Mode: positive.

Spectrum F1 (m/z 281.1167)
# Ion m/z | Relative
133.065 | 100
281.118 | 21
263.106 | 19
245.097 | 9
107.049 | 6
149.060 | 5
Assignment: Ion formula C18H17O3+; adduct and structure open. Class: Furanoid lignans. Retention 4.3 min.
Candidates for C18H18O4 [M+H-H2O]+, with the chance of each: Enterolactone, O=C1OCC(Cc2cccc(O)c2)C1Cc1cccc(O)c1, p=0.30; not listed, p=0.70
Fragment ions: 107.049 C7H7O+ (loss of C11H10O2); 133.065 C9H9O+ (loss of C9H8O2); 149.060 C9H9O2+ (loss of C9H8O); 245.097 C18H13O+ (loss of 2 H2O); 263.106 C18H15O2+ (loss of H2O); 281.118 C18H17O3+ precursor

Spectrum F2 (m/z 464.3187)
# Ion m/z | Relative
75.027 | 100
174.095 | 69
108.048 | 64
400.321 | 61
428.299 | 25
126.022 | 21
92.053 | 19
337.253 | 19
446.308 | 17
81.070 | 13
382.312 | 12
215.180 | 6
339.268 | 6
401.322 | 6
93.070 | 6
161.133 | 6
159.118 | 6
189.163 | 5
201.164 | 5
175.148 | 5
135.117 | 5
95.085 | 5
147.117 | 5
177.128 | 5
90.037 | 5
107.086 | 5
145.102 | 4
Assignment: Best ion formula, uncertain: C27H46NO3S+. Retention 4.3 min.
Fragment ions: 75.027 C3H7S+; 81.070 C6H9+; 90.037 C3H8NS+; 92.053 C3H10NS+; 93.070 C7H9+; 95.085 C7H11+; 107.086 C8H11+; 108.048 C3H10NOS+; 126.022 C2H8NO3S+; 135.117 C10H15+; 145.102 C11H13+; 147.117 C11H15+; 159.118 C12H15+; 161.133 C12H17+; 174.095 C8H16NOS+; 175.148 C13H19+; 177.128 C12H17O+; 201.164 C15H21+; 215.180 C16H23+; 337.253 C24H33O+ (loss of C3H13NO2S); 339.268 C24H35O+ (loss of C3H11NO2S); 382.312 C26H40NO+ (loss of CH6O2S); 400.321 C26H42NO2+ (loss of CH4OS); 428.299 C27H42NOS+ (loss of 2 H2O); 446.308 C27H44NO2S+ (loss of H2O)

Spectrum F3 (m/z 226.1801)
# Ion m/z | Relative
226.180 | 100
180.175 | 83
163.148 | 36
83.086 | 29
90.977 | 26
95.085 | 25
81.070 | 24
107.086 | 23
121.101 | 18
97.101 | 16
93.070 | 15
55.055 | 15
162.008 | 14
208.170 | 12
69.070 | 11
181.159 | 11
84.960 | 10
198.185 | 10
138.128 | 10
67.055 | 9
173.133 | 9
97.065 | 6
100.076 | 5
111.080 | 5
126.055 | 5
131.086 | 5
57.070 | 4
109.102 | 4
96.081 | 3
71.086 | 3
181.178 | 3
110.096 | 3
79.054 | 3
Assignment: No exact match. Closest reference: FA 13:1;O2 ([M+H-H2O]+ 227.1642), shifted by -0.9840 (+HN -O). That gives C13H24NO2+. The formula is firmer than the structure. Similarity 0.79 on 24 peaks. Retention 4.3 min.
Fragment ions: 55.055 C4H7+ (loss of C9H17NO2); 57.070 C4H9+ (loss of C9H15NO2); 67.055 C5H7+ (loss of C8H17NO2); 69.070 C5H9+ (loss of C8H15NO2); 71.086 C5H11+ (loss of C8H13NO2); 79.054 C6H7+ (loss of C7H17NO2); 81.070 C6H9+ (loss of C7H15NO2); 83.086 C6H11+ (loss of C7H13NO2); 93.070 C7H9+ (loss of C6H15NO2); 95.085 C7H11+ (loss of C6H13NO2); 96.081 C6H10N+ (loss of C7H14O2); 97.065 C6H9O+ (loss of C7H15NO); 97.101 C7H13+ (loss of C6H11NO2); 100.076 C5H10NO+ (loss of C8H14O); 107.086 C8H11+ (loss of C5H13NO2); 109.102 C8H13+ (loss of C5H11NO2); 110.096 C7H12N+ (loss of C6H12O2); 111.080 C7H11O+ (loss of C6H13NO); 121.101 C9H13+ (loss of C4H11NO2); 138.128 C9H16N+ (loss of C4H8O2); 163.148 C12H19+ (loss of CH5NO2); 180.175 C12H22N+ (loss of CH2O2); 181.159 C12H21O+ (loss of CH3NO); 226.180 C13H24NO2+ precursor

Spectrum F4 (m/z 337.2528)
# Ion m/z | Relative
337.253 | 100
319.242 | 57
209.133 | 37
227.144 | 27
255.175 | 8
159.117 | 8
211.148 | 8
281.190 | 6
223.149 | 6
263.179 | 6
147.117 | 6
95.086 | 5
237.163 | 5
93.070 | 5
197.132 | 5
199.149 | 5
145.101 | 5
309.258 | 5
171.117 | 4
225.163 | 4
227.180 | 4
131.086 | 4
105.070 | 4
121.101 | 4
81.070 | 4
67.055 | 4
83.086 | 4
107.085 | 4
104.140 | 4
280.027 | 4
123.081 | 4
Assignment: Best ion formula, uncertain: C24H33O+. Retention 4.4 min.
Fragment ions: 67.055 C5H7+; 81.070 C6H9+; 83.086 C6H11+; 93.070 C7H9+; 95.086 C7H11+; 105.070 C8H9+; 107.085 C8H11+; 121.101 C9H13+; 123.081 C8H11O+; 131.086 C10H11+; 145.101 C11H13+ (loss of C13H20O); 147.117 C11H15+ (loss of C13H18O); 159.117 C12H15+ (loss of C12H18O); 171.117 C13H15+ (loss of C11H18O); 197.132 C15H17+ (loss of C9H16O); 199.149 C15H19+ (loss of C9H14O); 209.133 C16H17+ (loss of C8H16O); 211.148 C16H19+ (loss of C8H14O); 223.149 C17H19+ (loss of C7H14O); 225.163 C17H21+ (loss of C7H12O); 227.144 C16H19O+ (loss of C8H14); 227.180 C17H23+ (loss of C7H10O); 237.163 C18H21+ (loss of C6H12O); 255.175 C18H23O+ (loss of C6H10); 263.179 C20H23+ (loss of C4H10O); 281.190 C20H25O+ (loss of C4H8); 309.258 C23H33+ (loss of CO); 319.242 C24H31+ (loss of H2O); 337.253 C24H33O+ precursor

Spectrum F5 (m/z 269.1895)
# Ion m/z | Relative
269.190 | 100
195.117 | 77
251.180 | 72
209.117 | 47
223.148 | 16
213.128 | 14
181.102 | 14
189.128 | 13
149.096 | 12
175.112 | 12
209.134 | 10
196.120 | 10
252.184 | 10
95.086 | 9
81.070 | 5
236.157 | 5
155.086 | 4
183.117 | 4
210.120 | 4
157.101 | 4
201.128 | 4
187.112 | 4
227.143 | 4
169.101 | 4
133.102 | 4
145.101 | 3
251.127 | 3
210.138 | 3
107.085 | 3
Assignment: Ion formula C19H25O+; adduct and structure open. Retention 4.4 min.
Fragment ions: 81.070 C6H9+ (loss of C13H16O); 95.086 C7H11+ (loss of C12H14O); 107.085 C8H11+ (loss of C11H14O); 133.102 C10H13+ (loss of C9H12O); 145.101 C11H13+ (loss of C8H12O); 149.096 C10H13O+ (loss of C9H12); 155.086 C12H11+ (loss of C7H14O); 157.101 C12H13+ (loss of C7H12O); 169.101 C13H13+ (loss of C6H12O); 175.112 C12H15O+ (loss of C7H10); 181.102 C14H13+ (loss of C5H12O); 183.117 C14H15+ (loss of C5H10O); 187.112 C13H15O+ (loss of C6H10); 189.128 C13H17O+ (loss of C6H8); 195.117 C15H15+ (loss of C4H10O); 201.128 C14H17O+ (loss of C5H8); 209.134 C16H17+ (loss of C3H8O); 213.128 C15H17O+ (loss of C4H8); 223.148 C17H19+ (loss of C2H6O); 227.143 C16H19O+ (loss of C3H6); 251.180 C19H23+ (loss of H2O); 269.190 C19H25O+ precursor

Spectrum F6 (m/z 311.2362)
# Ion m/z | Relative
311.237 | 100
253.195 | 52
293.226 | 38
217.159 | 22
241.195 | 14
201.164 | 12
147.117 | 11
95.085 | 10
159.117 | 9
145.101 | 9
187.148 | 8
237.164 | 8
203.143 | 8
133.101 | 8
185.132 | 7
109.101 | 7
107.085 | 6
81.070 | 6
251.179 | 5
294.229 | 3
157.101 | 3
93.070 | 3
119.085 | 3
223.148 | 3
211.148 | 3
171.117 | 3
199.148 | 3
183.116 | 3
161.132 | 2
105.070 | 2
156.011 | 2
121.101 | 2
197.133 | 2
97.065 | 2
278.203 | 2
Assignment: Ion formula C22H31O+; adduct and structure open. Retention 4.5 min.
Candidates for C22H32O2 [M+H-H2O]+, with the chance of each: CC(C=O)C1CCC2C3=CC=C4CC(O)CCC4(C)C3CCC21C, p=0.30; CC#CC1(O)CCC2C3CCC4CC(=O)CCC4(C)C3CCC21C, p=0.03; not listed, p=0.67
Fragment ions: 81.070 C6H9+; 93.070 C7H9+; 95.085 C7H11+; 97.065 C6H9O+; 105.070 C8H9+; 107.085 C8H11+; 109.101 C8H13+; 119.085 C9H11+ (loss of C13H20O); 121.101 C9H13+ (loss of C13H18O); 133.101 C10H13+ (loss of C12H18O); 145.101 C11H13+ (loss of C11H18O); 147.117 C11H15+ (loss of C11H16O); 157.101 C12H13+ (loss of C10H18O); 159.117 C12H15+ (loss of C10H16O); 161.132 C12H17+ (loss of C10H14O); 171.117 C13H15+ (loss of C9H16O); 183.116 C14H15+ (loss of C8H16O); 185.132 C14H17+ (loss of C8H14O); 187.148 C14H19+ (loss of C8H12O); 197.133 C15H17+ (loss of C7H14O); 199.148 C15H19+ (loss of C7H12O); 201.164 C15H21+ (loss of C7H10O); 203.143 C14H19O+ (loss of C8H12); 211.148 C16H19+ (loss of C6H12O); 217.159 C15H21O+ (loss of C7H10); 223.148 C17H19+ (loss of C5H12O); 237.164 C18H21+ (loss of C4H10O); 241.195 C18H25+ (loss of C4H6O); 251.179 C19H23+ (loss of C3H8O); 253.195 C19H25+ (loss of C3H6O); 293.226 C22H29+ (loss of H2O); 311.237 C22H31O+ precursor

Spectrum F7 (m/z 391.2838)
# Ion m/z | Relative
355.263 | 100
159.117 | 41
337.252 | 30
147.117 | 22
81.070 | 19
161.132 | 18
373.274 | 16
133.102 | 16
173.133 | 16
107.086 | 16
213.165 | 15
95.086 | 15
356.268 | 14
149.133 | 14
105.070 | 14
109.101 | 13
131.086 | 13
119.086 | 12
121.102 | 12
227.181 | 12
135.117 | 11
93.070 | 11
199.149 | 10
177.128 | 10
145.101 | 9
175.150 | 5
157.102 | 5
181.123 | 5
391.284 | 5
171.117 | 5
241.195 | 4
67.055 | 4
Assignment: Ion C24H39O4+, likely [M+H]+ of C24H38O4; structure open. Class: Steroids and steroid derivatives. Retention 4.5 min.
Candidates, with the chance of each: CC(CCC(=O)O)C1CCC2C3CC(=O)C4CC(O)CCC4(C)C3CCC12C as [M+H]+, p=0.16; 3beta,7beta-Dihydroxychol-5-en-24-oic Acid, CC(CCC(=O)O)C1CCC2C3C(O)C=C4CC(O)CCC4(C)C3CCC12C as [M+H]+, p=0.06; Muricholic acid, CC(CCC(=O)O)C1CCC2C3C(O)C(O)C4CC(O)CCC4(C)C3CCC12C as [M+H-H2O]+, p=0.04; 12alpha-hydroxy-3-oxo-5beta-cholan-24-oate, CC(CCC(=O)O)C1CCC2C3CCC4CC(=O)CCC4(C)C3CC(O)C12C as [M+H]+, p=0.04; not listed, p=0.70
Fragment ions: 67.055 C5H7+; 81.070 C6H9+; 93.070 C7H9+; 95.086 C7H11+; 105.070 C8H9+; 107.086 C8H11+; 109.101 C8H13+; 119.086 C9H11+; 121.102 C9H13+; 131.086 C10H11+; 133.102 C10H13+; 135.117 C10H15+; 145.101 C11H13+; 147.117 C11H15+; 149.133 C11H17+; 157.102 C12H13+; 159.117 C12H15+; 161.132 C12H17+; 171.117 C13H15+; 173.133 C13H17+; 177.128 C12H17O+; 181.123 C11H17O2+; 199.149 C15H19+ (loss of C9H20O4); 213.165 C16H21+ (loss of C8H18O4); 227.181 C17H23+ (loss of C7H16O4); 241.195 C18H25+ (loss of C6H14O4); 337.252 C24H33O+ (loss of 3 H2O); 355.263 C24H35O2+ (loss of 2 H2O); 373.274 C24H37O3+ (loss of H2O); 391.284 C24H39O4+ precursor

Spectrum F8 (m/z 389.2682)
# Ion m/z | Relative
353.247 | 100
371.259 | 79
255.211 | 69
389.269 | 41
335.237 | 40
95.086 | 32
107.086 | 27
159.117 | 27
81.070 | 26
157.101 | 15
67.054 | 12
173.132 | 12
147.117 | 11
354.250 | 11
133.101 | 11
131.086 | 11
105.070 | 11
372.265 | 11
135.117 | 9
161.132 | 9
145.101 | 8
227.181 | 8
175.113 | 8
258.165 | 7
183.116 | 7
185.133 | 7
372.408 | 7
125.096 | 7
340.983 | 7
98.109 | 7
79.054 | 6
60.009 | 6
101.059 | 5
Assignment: Ion formula C24H37O4+; adduct and structure open. Class: Steroids and steroid derivatives. Retention 4.5 min.
Fragment ions: 67.054 C5H7+; 79.054 C6H7+; 81.070 C6H9+; 95.086 C7H11+; 101.059 C5H9O2+; 105.070 C8H9+; 107.086 C8H11+; 125.096 C8H13O+; 131.086 C10H11+; 133.101 C10H13+; 135.117 C10H15+; 145.101 C11H13+; 147.117 C11H15+; 157.101 C12H13+; 159.117 C12H15+; 161.132 C12H17+; 173.132 C13H17+; 175.113 C12H15O+; 183.116 C14H15+; 185.133 C14H17+; 255.211 C19H27+ (loss of C5H10O4); 335.237 C24H31O+ (loss of 3 H2O); 353.247 C24H33O2+ (loss of 2 H2O); 371.259 C24H35O3+ (loss of H2O); 389.269 C24H37O4+ precursor

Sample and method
Organism or sample type: Rattus norvegicus
Mass spectrometer: Q Exactive
Preparation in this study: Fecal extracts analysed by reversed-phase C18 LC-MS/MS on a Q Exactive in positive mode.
Treatment: prebiotic diet
Material: feces
Data set: ONR Primary - Rat - fecal
Repository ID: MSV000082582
